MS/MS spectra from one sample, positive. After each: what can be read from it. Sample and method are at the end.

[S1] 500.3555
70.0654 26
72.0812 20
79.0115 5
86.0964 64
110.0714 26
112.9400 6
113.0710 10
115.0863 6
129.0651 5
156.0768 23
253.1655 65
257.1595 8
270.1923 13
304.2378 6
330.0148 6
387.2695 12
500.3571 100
Likely formula C23H45N7O5 ([M+H]+, ion C23H46N7O5+). Retention 2.6 min.
Peak assignments: 500.3571 C23H46N7O5+ precursor; 304.2378 C18H30N3O+; 270.1923 C12H24N5O2+; 257.1595 C9H19N7O2+•; 253.1655 C12H21N4O2+; 156.0768 C6H10N3O2+; 129.0651 C5H9N2O2+; 115.0863 C5H11N2O+; 113.0710 C5H9N2O+; 110.0714 C5H8N3+; 86.0964 C5H12N+; 72.0812 C4H10N+; 70.0654 C4H8N+

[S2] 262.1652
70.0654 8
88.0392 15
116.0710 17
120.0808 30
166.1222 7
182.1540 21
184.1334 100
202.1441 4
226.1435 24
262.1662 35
Likely formula C12H23NO5 ([M+H]+, ion C12H24NO5+). Retention 2.2 min.
Peak assignments: 262.1662 C12H24NO5+ precursor; 226.1435 C12H20NO3+ loss of 2 H2O; 202.1441 C10H20NO3+ loss of C2H4O2; 184.1334 C10H18NO2+ loss of C2H6O3; 182.1540 C11H20NO+ loss of CH4O4; 166.1222 C10H16NO+ loss of C2H8O4; 120.0808 C8H10N+; 116.0710 C5H10NO2+; 88.0392 C3H6NO2+; 70.0654 C4H8N+

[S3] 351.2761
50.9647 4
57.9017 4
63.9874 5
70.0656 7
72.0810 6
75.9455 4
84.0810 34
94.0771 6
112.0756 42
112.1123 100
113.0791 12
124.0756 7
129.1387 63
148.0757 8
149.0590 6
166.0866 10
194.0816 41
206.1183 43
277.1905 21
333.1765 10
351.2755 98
Likely formula C19H34N4O2 ([M+H]+, ion C19H35N4O2+). Retention 2.6 min.
Possible structures for C19H34N4O2 [M+H]+ (probability): NCCCNCCCCNCCCNC(=O)CCc1ccc(O)cc1, p=45%; NCCCNCCCCNCCCNC(=O)CCc1ccccc1O, p=6%; NCCCNCCCCNCCCNC(=O)CCc1cccc(O)c1, p=5%; not listed, p=44%
Peak assignments: 351.2755 C19H35N4O2+ precursor; 277.1905 C16H25N2O2+ loss of C3H10N2; 206.1183 C12H16NO2+; 166.0866 C9H12NO2+; 148.0757 C9H10NO+; 129.1387 C7H17N2+; 124.0756 C7H10NO+; 112.1123 C7H14N+; 112.0756 C6H10NO+; 84.0810 C5H10N+; 72.0810 C4H10N+; 70.0656 C4H8N+

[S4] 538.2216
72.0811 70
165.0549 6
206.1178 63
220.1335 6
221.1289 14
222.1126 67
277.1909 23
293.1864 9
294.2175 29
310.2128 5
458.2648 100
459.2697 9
Likely formula C25H35N3O8S ([M+H]+, ion C25H36N3O8S+). Retention 2.6 min.
Peak assignments: 458.2648 C25H36N3O5+ loss of SO3; 310.2128 C16H28N3O3+; 294.2175 C16H28N3O2+; 293.1864 C16H25N2O3+; 277.1909 C16H25N2O2+; 222.1126 C12H16NO3+; 221.1289 C12H17N2O2+; 220.1335 C13H18NO2+; 206.1178 C12H16NO2+; 165.0549 C9H9O3+; 72.0811 C4H10N+

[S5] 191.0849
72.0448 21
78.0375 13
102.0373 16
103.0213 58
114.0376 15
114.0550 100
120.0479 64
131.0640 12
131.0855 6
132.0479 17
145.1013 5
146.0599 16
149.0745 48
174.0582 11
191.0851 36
Likely formula C7H14N2O2S ([M+H]+, ion C7H15N2O2S+). Class: Carboxylic acids and derivatives. Retention 2.5 min.
Possible structures for C7H14N2O2S [M+H]+ (probability): S-[2-(3-aminopropanoylamino)ethyl] ethanethioate, CC(=O)SCCNC(=O)CCN, p=38%; CC(=O)NCCC(=O)SCCN (in silico), p=4%; not listed, p=58%
Peak assignments: 191.0851 C7H15N2O2S+ precursor; 174.0582 C7H12NO2S+ loss of NH3; 149.0745 C5H13N2OS+ loss of C2H2O; 132.0479 C5H10NOS+ loss of C2H5NO; 131.0640 C5H11N2S+ loss of C2H4O2; 120.0479 C4H10NOS+ loss of C3H5NO; 114.0550 C5H8NO2+ loss of C2H7NS; 114.0376 C5H8NS+ loss of C2H7NO2; 103.0213 C4H7OS+ loss of C3H8N2O; 102.0373 C4H8NS+ loss of C3H7NO2; 78.0375 C2H8NS+; 72.0448 C3H6NO+

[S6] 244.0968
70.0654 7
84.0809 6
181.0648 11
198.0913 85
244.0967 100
Likely formula C14H13NO3 ([M+H]+, ion C14H14NO3+). Retention 2.6 min.
Peak assignments: 244.0967 C14H14NO3+ precursor; 198.0913 C13H12NO+ loss of CH2O2; 181.0648 C13H9O+ loss of CH5NO2; 70.0654 C4H8N+

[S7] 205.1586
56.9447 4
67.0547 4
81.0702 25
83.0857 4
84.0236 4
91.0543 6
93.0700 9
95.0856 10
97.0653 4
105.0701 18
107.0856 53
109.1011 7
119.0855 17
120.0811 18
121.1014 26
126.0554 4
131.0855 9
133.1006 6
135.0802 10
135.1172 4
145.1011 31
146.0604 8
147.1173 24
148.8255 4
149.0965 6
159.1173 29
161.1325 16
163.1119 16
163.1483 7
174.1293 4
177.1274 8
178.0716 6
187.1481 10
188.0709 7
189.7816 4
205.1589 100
The ion is best explained as C14H21O+. Retention 2.4 min.
Peak assignments: 205.1589 C14H21O+ precursor; 187.1481 C14H19+ loss of H2O; 177.1274 C12H17O+ loss of C2H4; 163.1483 C12H19+ loss of C2H2O; 163.1119 C11H15O+ loss of C3H6; 161.1325 C12H17+ loss of C2H4O; 159.1173 C12H15+ loss of C2H6O; 149.0965 C10H13O+ loss of C4H8; 147.1173 C11H15+ loss of C3H6O; 145.1011 C11H13+ loss of C3H8O; 135.1172 C10H15+ loss of C4H6O; 135.0802 C9H11O+ loss of C5H10; 133.1006 C10H13+ loss of C4H8O; 131.0855 C10H11+ loss of C4H10O; 121.1014 C9H13+ loss of C5H8O; 119.0855 C9H11+ loss of C5H10O; 109.1011 C8H13+ loss of C6H8O; 107.0856 C8H11+ loss of C6H10O; 105.0701 C8H9+; 97.0653 C6H9O+; 95.0856 C7H11+; 93.0700 C7H9+; 91.0543 C7H7+; 83.0857 C6H11+; 81.0702 C6H9+; 67.0547 C5H7+

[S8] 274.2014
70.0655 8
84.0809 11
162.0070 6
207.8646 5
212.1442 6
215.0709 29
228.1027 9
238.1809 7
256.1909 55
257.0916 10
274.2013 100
The ion is C14H28NO4+. Retention 2.6 min.
Peak assignments: 274.2013 C14H28NO4+ precursor; 256.1909 C14H26NO3+ loss of H2O; 238.1809 C14H24NO2+ loss of 2 H2O; 84.0809 C5H10N+; 70.0655 C4H8N+

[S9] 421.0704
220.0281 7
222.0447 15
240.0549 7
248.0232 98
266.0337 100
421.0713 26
Not annotated. Retention 2.4 min.

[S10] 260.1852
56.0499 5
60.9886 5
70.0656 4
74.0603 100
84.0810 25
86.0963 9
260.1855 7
Tentative composition C13H26NO4+. Retention 2.5 min.
Peak assignments: 260.1855 C13H26NO4+ precursor; 86.0963 C5H12N+; 84.0810 C5H10N+; 74.0603 C3H8NO+; 70.0656 C4H8N+; 56.0499 C3H6N+

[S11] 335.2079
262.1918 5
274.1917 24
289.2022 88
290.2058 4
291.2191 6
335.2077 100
Formula only (level 4): C17H26N4O3, [M+H]+. Retention 2.3 min.
Peak assignments: 335.2077 C17H27N4O3+ precursor; 291.2191 C16H27N4O+ loss of CO2; 289.2022 C16H25N4O+ loss of CH2O2; 274.1917 C16H24N3O+ loss of CH3NO2; 262.1918 C15H24N3O+ loss of C2H3NO2

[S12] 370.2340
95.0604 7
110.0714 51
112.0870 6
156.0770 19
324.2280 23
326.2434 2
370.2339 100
Tentative composition C18H32N3O5+. Class: Carboxylic acids and derivatives. Retention 2.6 min.
Peak assignments: 370.2339 C18H32N3O5+ precursor; 326.2434 C17H32N3O3+ loss of CO2; 324.2280 C17H30N3O3+ loss of CH2O2; 156.0770 C6H10N3O2+; 112.0870 C5H10N3+; 110.0714 C5H8N3+; 95.0604 C5H7N2+

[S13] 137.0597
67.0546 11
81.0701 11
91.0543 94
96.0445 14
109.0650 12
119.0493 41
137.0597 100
Tentative: Phenylacetic acid (C8H8O2, [M+H]+), O=C(O)Cc1ccccc1, or a close isomer. Retention 2.0 min.
Peak assignments: 137.0597 C8H9O2+ precursor; 119.0493 C8H7O+ loss of H2O; 109.0650 C7H9O+ loss of CO; 91.0543 C7H7+ loss of CH2O2; 81.0701 C6H9+ loss of C2O2; 67.0546 C5H7+ loss of C3H2O2

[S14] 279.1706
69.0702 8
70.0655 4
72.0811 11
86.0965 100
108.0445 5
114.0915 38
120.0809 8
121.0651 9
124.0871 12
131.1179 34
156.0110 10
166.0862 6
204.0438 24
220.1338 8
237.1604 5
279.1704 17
Likely formula C15H22N2O3 ([M+H]+, ion C15H23N2O3+). Retention 2.6 min.
Possible structures for C15H22N2O3 [M+H]+ (probability): H-Ile-Phe, CCC(C)C(N)C(=O)NC(Cc1ccccc1)C(=O)O, p=16%; H-Leu-Phe-OH, CC(C)CC(N)C(=O)NC(Cc1ccccc1)C(=O)O, p=12%; not listed, p=72%
Peak assignments: 279.1704 C15H23N2O3+ precursor; 237.1604 C13H21N2O2+ loss of C2H2O; 220.1338 C13H18NO2+ loss of C2H5NO; 166.0862 C9H12NO2+; 131.1179 C6H15N2O+; 121.0651 C8H9O+; 120.0809 C8H10N+; 114.0915 C6H12NO+; 108.0445 C6H6NO+; 86.0965 C5H12N+; 72.0811 C4H10N+; 70.0655 C4H8N+; 69.0702 C5H9+

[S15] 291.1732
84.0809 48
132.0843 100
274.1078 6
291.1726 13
Likely formula C13H26N2O3S ([M+H]+, ion C13H27N2O3S+). Retention 2.2 min.
Peak assignments: 291.1726 C13H27N2O3S+ precursor; 132.0843 C6H14NS+; 84.0809 C5H10N+

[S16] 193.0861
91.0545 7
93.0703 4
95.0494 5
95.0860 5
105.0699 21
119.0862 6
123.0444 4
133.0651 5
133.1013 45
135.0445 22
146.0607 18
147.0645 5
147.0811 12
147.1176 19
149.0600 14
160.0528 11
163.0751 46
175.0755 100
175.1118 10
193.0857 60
The ion is C11H13O3+. Retention 2.5 min.
Peak assignments: 193.0857 C11H13O3+ precursor; 175.0755 C11H11O2+ loss of H2O; 163.0751 C10H11O2+ loss of CH2O; 160.0528 C10H8O2+•; 149.0600 C9H9O2+ loss of C2H4O; 147.0811 C10H11O+ loss of CH2O2; 135.0445 C8H7O2+ loss of C3H6O; 133.0651 C9H9O+ loss of C2H4O2; 123.0444 C7H7O2+ loss of C4H6O; 119.0862 C9H11+ loss of C2H2O3; 105.0699 C8H9+ loss of C3H4O3; 95.0860 C7H11+ loss of C4H2O3; 95.0494 C6H7O+ loss of C5H6O2; 93.0703 C7H9+; 91.0545 C7H7+

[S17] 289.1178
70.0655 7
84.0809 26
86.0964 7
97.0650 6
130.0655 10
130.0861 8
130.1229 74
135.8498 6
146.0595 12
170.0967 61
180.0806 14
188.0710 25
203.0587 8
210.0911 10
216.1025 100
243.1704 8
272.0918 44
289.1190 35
The ion is C15H17N2O4+. Retention 2.3 min.
Peak assignments: 289.1190 C15H17N2O4+ precursor; 272.0918 C15H14NO4+ loss of NH3; 216.1025 C13H14NO2+ loss of C2H3NO2; 210.0911 C14H12NO+ loss of CH5NO3; 188.0710 C11H10NO2+; 180.0806 C13H10N+; 170.0967 C12H12N+; 146.0595 C9H8NO+; 130.0861 C6H12NO2+; 130.0655 C9H8N+; 97.0650 C6H9O+; 86.0964 C5H12N+; 84.0809 C5H10N+; 70.0655 C4H8N+

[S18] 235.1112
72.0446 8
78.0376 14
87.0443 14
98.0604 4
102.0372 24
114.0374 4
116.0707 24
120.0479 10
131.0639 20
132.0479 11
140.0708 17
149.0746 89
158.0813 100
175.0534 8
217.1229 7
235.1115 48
Likely formula C9H18N2O3S ([M+H]+, ion C9H19N2O3S+). Retention 2.4 min.
Possible structures for C9H18N2O3S [M+H]+ (probability): CC(O)CC(=O)NCCC(=O)NCCS (in silico), p=13%; not listed, p=87%
Peak assignments: 235.1115 C9H19N2O3S+ precursor; 175.0534 C6H11N2O2S+ loss of C3H8O; 158.0813 C7H12NO3+ loss of C2H7NS; 149.0746 C5H13N2OS+ loss of C4H6O2; 140.0708 C7H10NO2+ loss of C2H9NOS; 132.0479 C5H10NOS+; 131.0639 C5H11N2S+; 120.0479 C4H10NOS+; 116.0707 C5H10NO2+; 114.0374 C5H8NS+; 102.0372 C4H8NS+; 98.0604 C5H8NO+; 87.0443 C4H7O2+; 78.0376 C2H8NS+; 72.0446 C3H6NO+

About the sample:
Species: Mus musculus
Instrument: Q Exactive
Preparation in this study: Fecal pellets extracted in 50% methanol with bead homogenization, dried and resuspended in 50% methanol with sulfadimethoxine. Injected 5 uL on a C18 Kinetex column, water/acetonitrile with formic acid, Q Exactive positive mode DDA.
Sample: setting: chronic disruption of rhythms; material: feces; social defeat: SD; latitude and longitude as deposited: 40.10 N, 107.25 W; method: C18 reverse phase, positive mode, Q Exactive; time: day 62; strain: C57BL/6N; treatment: heat-killed Mycobacterium vaccae immunization (vs vehicle)
Dataset: ONR Primary - Stool
Keywords: GNPS, stool, sleep, metabolomics
